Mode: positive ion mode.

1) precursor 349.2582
244.1693  71, 218.0991  32, 200.1725  55, 199.1691  999 "C12H23O2+", 196.0853  28, 174.0724  40, 109.1010  22, 95.0854  68 "C7H11+", 81.0700  36, 71.0857  25
-> Likely formula C18H36O6 ([M+H]+, ion C18H37O6+). Likely class: Fatty Acyls. Elutes at 5.9 min.
Candidates for C18H36O6 [M+H]+, with the chance of each: 2-[2-[2-(2-hydroxyethoxy)ethoxy]ethoxy]ethyl decanoate, CCCCCCCCCC(=O)OCCOCCOCCOCCO 0.51 | none of these 0.49

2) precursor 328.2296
311.2030  915 "C18H31O2S+ loss of NH3", 145.1335  676, 121.1011  589 "C9H13+", 107.0855  528 "C8H11+", 95.0855  814 "C7H11+", 93.0699  603 "C7H9+", 89.0597  900, 81.0700  999 "C6H9+", 69.0702  534 "C5H9+", 67.0545  668 "C5H7+"
-> Composition C18H34NO2S+; not identified further. Elutes at 5.9 min.

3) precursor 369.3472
369.3478  566 "precursor", 311.2764  49, 310.2731  601 "C19H36NO2+ loss of C3H9N", 100.0756  999 "C5H10NO+", 95.0854  34, 85.0284  179 "C4H5O2+", 83.0492  200 "C5H7O+", 81.0700  22, 72.0446  25, 60.0811  42 "C3H10N+"
-> Composition C22H45N2O2+; not identified further. Elutes at 6.3 min.

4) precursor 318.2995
318.2999  999 "precursor", 270.2787  375 "C17H36NO+ loss of CH4O2", 122.0811  86 "C4H12NO3+", 118.0862  44 "C5H12NO2+", 88.0757  102 "C4H10NO+", 74.0602  88 "C3H8NO+", 60.0448  37 "C2H6NO+", 58.0656  48 "C3H8N+", 57.0703  36 "C4H9+", 56.0499  59 "C3H6N+"
-> Composition C18H40NO3+; not identified further. Likely class: Organonitrogen compounds. Elutes at 6.4 min.

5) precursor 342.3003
342.3007  999 "precursor", 324.2901  86 "C20H38NO2+ loss of H2O", 282.2786  356 "C18H36NO+ loss of C2H4O2", 226.2528  321 "C15H32N+", 116.9860  80, 116.0706  410 "C5H10NO2+", 98.9753  85, 98.0601  87 "C5H8NO+", 95.0855  106 "C7H11+", 69.0701  92 "C5H9+"
-> Composition C20H40NO3+; not identified further. Elutes at 7.0 min.

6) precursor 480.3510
381.2773  45, 256.2351  74, 255.2317  943 "C16H31O2+", 228.2042  79, 227.2007  999 "C14H27O2+", 95.0853  48 "C7H11+", 89.0598  45 "C4H9O2+", 87.0441  322 "C4H7O2+", 71.0859  30, 57.0704  38
-> Likely formula C24H46O8 ([M+NH4]+, ion C24H50NO8+). Likely class: Fatty Acyls. Elutes at 7.2 min.
Candidates for C24H46O8 [M+NH4]+, with the chance of each: CCCCCCCCCCCC(=O)OCCOCCOCCOCCOCCOC(C)=O 0.44 | CCCCCCCCCCCC(=O)OCCOCCOCCOCCOCCC(=O)OC 0.15 | CCCCCCCCCCCCCC(=O)OCCOCCOCCOCCOCC(=O)O (in silico) 0.03 | none of these 0.38

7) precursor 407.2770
407.2777  999 "precursor", 347.2561  200 "C20H36NaO3+ loss of C2H4O2", 307.3103  110, 295.1519  24 "C14H24NaO5+", 287.2357  23, 135.1170  27 "C10H15+", 109.1014  29 "C8H13+", 95.0856  50 "C7H11+", 83.0857  23 "C6H11+", 81.0701  42 "C6H9+"
-> Likely formula C22H40O5 ([M+Na]+, ion C22H40NaO5+). Elutes at 7.4 min.

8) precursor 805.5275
805.5282  999 "precursor", 367.3367  194, 135.1168  190 "C10H15+", 133.0859  230, 121.1011  220 "C9H13+", 109.1015  197 "C8H13+", 95.0855  278 "C7H11+", 89.0597  408 "C4H9O2+", 81.0700  246 "C6H9+", 67.0546  185 "C5H7+"
-> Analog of Mogroside IIe (CC(CCC(OC1OC(CO)C(O)C(O)C1O)C(C)(C)O)C1CCC2(C)C3CC=C4C(CCC(OC5OC(CO)C(O)C(O)C5O)C4(C)C)C3(C)C(O)CC12C); mass difference +4.0313, +H4. Formula C42H76O14, [M+H]+. Treat the relationship as a lead only. Elutes at 7.9 min.

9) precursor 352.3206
352.3210  999 "precursor", 334.3107  40 "C22H40NO+ loss of H2O", 324.3261  111 "C21H42NO+ loss of CO", 322.3104  117 "C21H40NO+ loss of CH2O", 95.0856  40 "C7H11+", 86.0601  430 "C4H8NO+", 81.0700  44 "C6H9+", 69.0703  29 "C5H9+", 68.0498  37 "C4H6N+", 58.0656  56 "C3H8N+"
-> Likely formula C22H41NO2 ([M+H]+, ion C22H42NO2+). Elutes at 8.1 min.

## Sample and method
Species: Homo sapiens
Mass spectrometer: Q Exactive
Study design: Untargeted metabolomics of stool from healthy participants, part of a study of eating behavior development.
Clinical group: healthy
Method: C18 RP-UHPLC, Q Exactive, positive mode
Material: stool
Extract: ethanol-water (9:1)
Project: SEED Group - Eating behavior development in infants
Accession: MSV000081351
